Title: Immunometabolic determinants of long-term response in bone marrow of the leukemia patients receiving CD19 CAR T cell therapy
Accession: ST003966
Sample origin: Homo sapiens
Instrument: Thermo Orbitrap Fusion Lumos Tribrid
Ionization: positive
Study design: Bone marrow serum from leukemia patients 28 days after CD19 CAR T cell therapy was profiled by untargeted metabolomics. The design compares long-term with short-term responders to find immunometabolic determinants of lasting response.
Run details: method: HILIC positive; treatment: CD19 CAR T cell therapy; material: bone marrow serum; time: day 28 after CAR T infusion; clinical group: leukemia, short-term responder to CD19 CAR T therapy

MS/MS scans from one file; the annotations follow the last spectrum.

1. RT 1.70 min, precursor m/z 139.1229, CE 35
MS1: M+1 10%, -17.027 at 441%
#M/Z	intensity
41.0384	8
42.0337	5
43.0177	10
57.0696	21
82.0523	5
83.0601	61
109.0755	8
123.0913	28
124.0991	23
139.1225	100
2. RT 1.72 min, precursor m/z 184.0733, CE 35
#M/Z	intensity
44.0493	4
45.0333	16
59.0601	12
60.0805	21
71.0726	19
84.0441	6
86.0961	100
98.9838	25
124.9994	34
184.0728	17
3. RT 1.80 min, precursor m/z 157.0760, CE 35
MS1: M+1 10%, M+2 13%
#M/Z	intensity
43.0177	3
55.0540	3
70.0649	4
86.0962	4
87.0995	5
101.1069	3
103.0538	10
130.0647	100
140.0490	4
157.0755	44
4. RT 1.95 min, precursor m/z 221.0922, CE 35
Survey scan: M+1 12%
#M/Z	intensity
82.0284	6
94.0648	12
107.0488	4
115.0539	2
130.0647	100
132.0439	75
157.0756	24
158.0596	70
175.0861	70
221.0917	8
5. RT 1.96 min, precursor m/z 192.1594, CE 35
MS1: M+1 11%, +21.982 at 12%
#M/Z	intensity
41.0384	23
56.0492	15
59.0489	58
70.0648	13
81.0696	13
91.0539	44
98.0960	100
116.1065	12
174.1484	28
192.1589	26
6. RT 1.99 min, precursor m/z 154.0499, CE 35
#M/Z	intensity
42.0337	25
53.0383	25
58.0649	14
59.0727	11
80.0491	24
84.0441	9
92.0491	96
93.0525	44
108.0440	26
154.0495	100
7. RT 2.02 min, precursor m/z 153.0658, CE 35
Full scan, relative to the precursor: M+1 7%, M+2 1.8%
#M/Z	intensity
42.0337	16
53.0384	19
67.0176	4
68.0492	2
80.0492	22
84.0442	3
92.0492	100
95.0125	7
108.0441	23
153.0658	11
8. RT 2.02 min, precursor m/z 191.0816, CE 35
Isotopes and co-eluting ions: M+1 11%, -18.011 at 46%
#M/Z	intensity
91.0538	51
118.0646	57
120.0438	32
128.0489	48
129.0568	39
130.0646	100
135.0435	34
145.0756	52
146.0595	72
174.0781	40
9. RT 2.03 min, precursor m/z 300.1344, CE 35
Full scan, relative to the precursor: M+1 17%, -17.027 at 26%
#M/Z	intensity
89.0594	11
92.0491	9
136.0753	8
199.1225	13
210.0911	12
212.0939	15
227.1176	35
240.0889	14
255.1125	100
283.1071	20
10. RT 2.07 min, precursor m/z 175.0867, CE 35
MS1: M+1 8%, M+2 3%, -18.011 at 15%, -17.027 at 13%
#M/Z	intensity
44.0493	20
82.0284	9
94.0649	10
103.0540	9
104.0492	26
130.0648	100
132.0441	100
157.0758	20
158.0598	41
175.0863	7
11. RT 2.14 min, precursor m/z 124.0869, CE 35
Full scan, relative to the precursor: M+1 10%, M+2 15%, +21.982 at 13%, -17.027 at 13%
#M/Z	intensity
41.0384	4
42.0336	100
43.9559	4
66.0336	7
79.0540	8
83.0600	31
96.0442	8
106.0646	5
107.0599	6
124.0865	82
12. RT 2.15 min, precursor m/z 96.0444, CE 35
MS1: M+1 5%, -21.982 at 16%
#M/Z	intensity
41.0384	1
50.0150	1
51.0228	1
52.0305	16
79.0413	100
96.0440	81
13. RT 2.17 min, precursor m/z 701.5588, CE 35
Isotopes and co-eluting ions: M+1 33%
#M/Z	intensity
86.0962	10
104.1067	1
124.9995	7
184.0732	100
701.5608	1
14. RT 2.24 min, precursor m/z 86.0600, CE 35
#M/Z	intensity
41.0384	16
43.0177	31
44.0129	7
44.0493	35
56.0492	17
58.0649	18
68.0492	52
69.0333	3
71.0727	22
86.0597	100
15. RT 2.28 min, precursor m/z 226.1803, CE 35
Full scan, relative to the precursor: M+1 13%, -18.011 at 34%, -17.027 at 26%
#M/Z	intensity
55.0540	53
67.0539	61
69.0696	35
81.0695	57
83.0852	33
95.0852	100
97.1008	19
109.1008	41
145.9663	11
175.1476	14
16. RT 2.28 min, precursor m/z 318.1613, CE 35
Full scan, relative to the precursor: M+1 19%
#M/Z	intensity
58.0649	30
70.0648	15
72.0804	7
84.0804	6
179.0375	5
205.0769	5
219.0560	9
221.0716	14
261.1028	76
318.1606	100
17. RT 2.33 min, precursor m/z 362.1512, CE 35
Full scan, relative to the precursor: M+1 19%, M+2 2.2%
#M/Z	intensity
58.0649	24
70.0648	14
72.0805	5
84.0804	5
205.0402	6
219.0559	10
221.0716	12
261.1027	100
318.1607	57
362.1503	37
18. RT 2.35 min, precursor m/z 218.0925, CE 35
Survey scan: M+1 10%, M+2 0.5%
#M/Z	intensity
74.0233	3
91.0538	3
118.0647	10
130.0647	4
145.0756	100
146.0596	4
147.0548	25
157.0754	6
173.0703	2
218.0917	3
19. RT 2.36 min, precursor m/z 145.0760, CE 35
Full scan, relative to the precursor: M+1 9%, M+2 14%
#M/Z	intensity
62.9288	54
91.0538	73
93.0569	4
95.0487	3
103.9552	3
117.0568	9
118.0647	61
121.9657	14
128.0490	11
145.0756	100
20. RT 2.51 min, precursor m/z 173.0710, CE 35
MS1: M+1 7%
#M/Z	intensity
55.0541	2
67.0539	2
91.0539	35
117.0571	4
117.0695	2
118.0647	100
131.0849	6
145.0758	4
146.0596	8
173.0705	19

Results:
1 (139.1229): The ion is C8H15N2+.
Peak assignments: 41.0384 C3H5+ (C5H10N2 lost); 42.0337 C2H4N+ (C6H11N lost); 57.0696 C4H9+ (C4H6N2 lost); 83.0601 C4H7N2+ (C4H8 lost); 109.0755 C6H9N2+ (C2H6 lost); 123.0913 C7H11N2+ (CH4 lost); 139.1225 C8H15N2+ (precursor)
2 (184.0733): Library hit: Phosphocholine; C5H14NO4P; [M+H]+; C[N+](C)(C)CCOP(=O)([O-])O.
Peak assignments: 45.0333 C2H5O+; 60.0805 C3H10N+ protonated trimethylamine; 86.0961 C5H12N+ (H3PO4 lost); 98.9838 H4O4P+ (C5H11N lost); 124.9994 C2H6O4P+ (C3H9N lost); 184.0728 C5H15NO4P+ (precursor)
3 (157.0760): The ion is C10H9N2+. May be an in-source fragment.
Peak assignments: 103.0538 C8H7+ (C2H2N2 lost); 130.0647 C9H8N+ (HCN lost); 157.0755 C10H9N2+ (precursor)
4 (221.0922): C11H13N2O3+; most likely C11H12N2O3 as [M+H]+. No structure assigned.
Peak assignments: 82.0284 C4H4NO+; 94.0648 C6H8N+; 130.0647 C9H8N+ (C2H5NO3 lost); 132.0439 C8H6NO+ (C3H7NO2 lost); 157.0756 C10H9N2+ (CH2O2 + H2O lost); 158.0596 C10H8NO+ (CH5NO2 lost); 175.0861 C10H11N2O+ (CH2O2 lost); 221.0917 C11H13N2O3+ (precursor)
Chance of each structure for C11H12N2O3 [M+H]+: Oxindolylalanine, NC(CC1C(=O)Nc2ccccc21)C(=O)O: 47%; O=C(O)C1CC2c3ccccc3NOC2N1: 7%; O=C(O)C1CC2(O)c3ccccc3NC2N1: 4%; O=C(O)C1NC2Nc3ccccc3C2C1O: 4%; not listed: 38%
5 (192.1594): [M+H]+ of Triisopropanolamine (C9H21NO3); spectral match. CC(O)CN(CC(C)O)CC(C)O.
Peak assignments: 41.0384 C3H5+; 56.0492 C3H6N+; 59.0489 C3H7O+; 70.0648 C4H8N+; 81.0696 C6H9+; 98.0960 C6H12N+ (C3H10O3 lost); 116.1065 C6H14NO+ (C3H8O2 lost); 174.1484 C9H20NO2+ (H2O lost); 192.1589 C9H22NO3+ (precursor)
6 (154.0499): C7H8NO3+; most likely C7H7NO3 as [M+H]+. No structure assigned. Likely class: Pyridines and derivatives.
Peak assignments: 42.0337 C2H4N+; 53.0383 C4H5+; 80.0491 C5H6N+ (C2H2O3 lost); 84.0441 C4H6NO+ (C3H2O2 lost); 92.0491 C6H6N+ (CH2O3 lost); 108.0440 C6H6NO+ (CH2O2 lost); 154.0495 C7H8NO3+ (precursor)
Chance of each structure for C7H7NO3 [M+H]+: 1-methyl-4-oxopyridine-3-carboxylic acid, Cn1ccc(=O)c(C(=O)O)c1: 24%; 4-Hydroxy-6-methylnicotinic acid, Cc1cc(=O)c(C(=O)O)c[nH]1: 6%; not listed: 70%
7 (153.0658): Level 2: C7H8N2O2 | [M+H]+ | Cn1ccc(=O)c(C(=N)O)c1. Class: Organoheterocyclic compounds / Pyridines and derivatives.
Peak assignments: 42.0337 C2H4N+; 53.0384 C4H5+; 67.0176 C4H3O+ (C3H6N2O lost); 68.0492 C4H6N+ (C3H3NO2 lost); 80.0492 C5H6N+ (C2H3NO2 lost); 84.0442 C4H6NO+ (C3H3NO lost); 92.0492 C6H6N+ (CH3NO2 lost); 95.0125 C5H3O2+ (C2H6N2 lost); 108.0441 C6H6NO+ (CH3NO lost); 153.0658 C7H9N2O2+ (precursor)
8 (191.0816): C10H11N2O2+; most likely C10H10N2O2 as [M+H]+. No structure assigned.
Peak assignments: 91.0538 C7H7+; 118.0646 C8H8N+ (C2H3NO2 lost); 120.0438 C7H6NO+ (C3H5NO lost); 128.0489 C9H6N+ (CH5NO2 lost); 129.0568 C9H7N+•; 130.0646 C9H8N+ (CH3NO2 lost); 135.0435 C8H7O2+ (C2H4N2 lost); 145.0756 C9H9N2+ (CH2O2 lost); 146.0595 C9H8NO+ (CH3NO lost); 174.0781 C10H10N2O+•
9 (300.1344): The ion is C16H18N3O3+.
Peak assignments: 92.0491 C6H6N+; 136.0753 C8H10NO+; 199.1225 C13H15N2+; 210.0911 C14H12NO+ (C2H6N2O2 lost); 212.0939 C13H12N2O+•; 227.1176 C14H15N2O+ (C2H3NO2 lost); 240.0889 C14H12N2O2+•; 255.1125 C15H15N2O2+ (CH3NO lost); 283.1071 C16H15N2O3+ (NH3 lost)
10 (175.0867): The ion is C10H11N2O+. May be an in-source fragment.
Peak assignments: 44.0493 C2H6N+; 82.0284 C4H4NO+ (C6H7N lost); 94.0649 C6H8N+ (C4H3NO lost); 103.0540 C8H7+ (C2H4N2O lost); 104.0492 C7H6N+ (C3H5NO lost); 130.0648 C9H8N+ (CH3NO lost); 132.0441 C8H6NO+ (C2H5N lost); 157.0758 C10H9N2+ (H2O lost); 158.0598 C10H8NO+ (NH3 lost); 175.0863 C10H11N2O+ (precursor)
11 (124.0869): The ion is C6H10N3+.
Peak assignments: 41.0384 C3H5+ (C3H5N3 lost); 42.0336 C2H4N+ (C4H6N2 lost); 66.0336 C4H4N+ (C2H6N2 lost); 83.0600 C4H7N2+ (C2H3N lost); 107.0599 C6H7N2+ (NH3 lost); 124.0865 C6H10N3+ (precursor)
12 (96.0444): The ion is C5H6NO+. Likely class: Pyridines and derivatives.
Peak assignments: 79.0413 C5H5N+•; 96.0440 C5H6NO+ (precursor)
13 (701.5588): Lipid SM 34:2;O2 (C39H77N2O6P, [M+H]+); chains and positions are not fixed.
Peak assignments: 86.0962 C5H12N+; 124.9995 C2H6O4P+; 184.0732 C5H15NO4P+; 701.5608 C39H78N2O6P+ (precursor)
14 (86.0600): C4H8NO+; most likely C4H7NO as [M+H]+. No structure assigned.
Peak assignments: 41.0384 C3H5+ (CH3NO lost); 43.0177 C2H3O+ (C2H5N lost); 44.0129 CH2NO+ (C3H6 lost); 44.0493 C2H6N+ (C2H2O lost); 56.0492 C3H6N+ (CH2O lost); 58.0649 C3H8N+ (CO lost); 68.0492 C4H6N+ (H2O lost); 69.0333 C4H5O+ (NH3 lost); 86.0597 C4H8NO+ (precursor)
15 (226.1803): The ion is C13H24NO2+.
Peak assignments: 55.0540 C4H7+; 67.0539 C5H7+; 69.0696 C5H9+; 81.0695 C6H9+; 83.0852 C6H11+; 95.0852 C7H11+; 97.1008 C7H13+; 109.1008 C8H13+
16 (318.1613): The ion is C17H21FN3O2+. Likely class: Quinolines and derivatives. May be an in-source fragment.
Peak assignments: 58.0649 C3H8N+; 70.0648 C4H8N+; 72.0804 C4H10N+; 84.0804 C5H10N+; 205.0769 C11H10FN2O+; 219.0560 C11H8FN2O2+ (C6H13N lost); 221.0716 C11H10FN2O2+ (C6H11N lost); 261.1028 C14H14FN2O2+ (C3H7N lost); 318.1606 C17H21FN3O2+ (precursor)
17 (362.1512): [M+H]+ of Levofloxacin (C18H20FN3O4); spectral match. CC1COc2c(N3CCN(C)CC3)c(F)cc3c(=O)c(C(=O)O)cn1c23.
Peak assignments: 58.0649 C3H8N+; 70.0648 C4H8N+; 72.0805 C4H10N+; 84.0804 C5H10N+; 205.0402 C10H6FN2O2+; 219.0559 C11H8FN2O2+; 221.0716 C11H10FN2O2+; 261.1027 C14H14FN2O2+; 318.1607 C17H21FN3O2+ (CO2 lost); 362.1503 C18H21FN3O4+ (precursor)
18 (218.0925): C11H12N3O2+; most likely C11H11N3O2 as [M+H]+. No structure assigned.
Peak assignments: 118.0647 C8H8N+; 130.0647 C9H8N+ (C2H4N2O2 lost); 145.0756 C9H9N2+ (C2H3NO2 lost); 147.0548 C8H7N2O+ (C3H5NO lost); 157.0754 C10H9N2+ (CH3NO2 lost); 218.0917 C11H12N3O2+ (precursor)
19 (145.0760): C9H9N2+; most likely C9H8N2 as [M+H]+. No structure assigned.
Peak assignments: 91.0538 C7H7+ (C2H2N2 lost); 117.0568 C8H7N+•; 118.0647 C8H8N+ (HCN lost); 128.0490 C9H6N+ (NH3 lost); 145.0756 C9H9N2+ (precursor)
Chance of each structure for C9H8N2 [M+H]+: 3-Aminoquinoline, Nc1cnc2ccccc2c1: 25%; 5-aminoisoquinoline, Nc1cccc2cnccc12: 6%; not listed: 69%
20 (173.0710): The ion is C10H9N2O+.
Peak assignments: 91.0539 C7H7+ (C3H2N2O lost); 118.0647 C8H8N+ (C2HNO lost); 146.0596 C9H8NO+ (HCN lost); 173.0705 C10H9N2O+ (precursor)
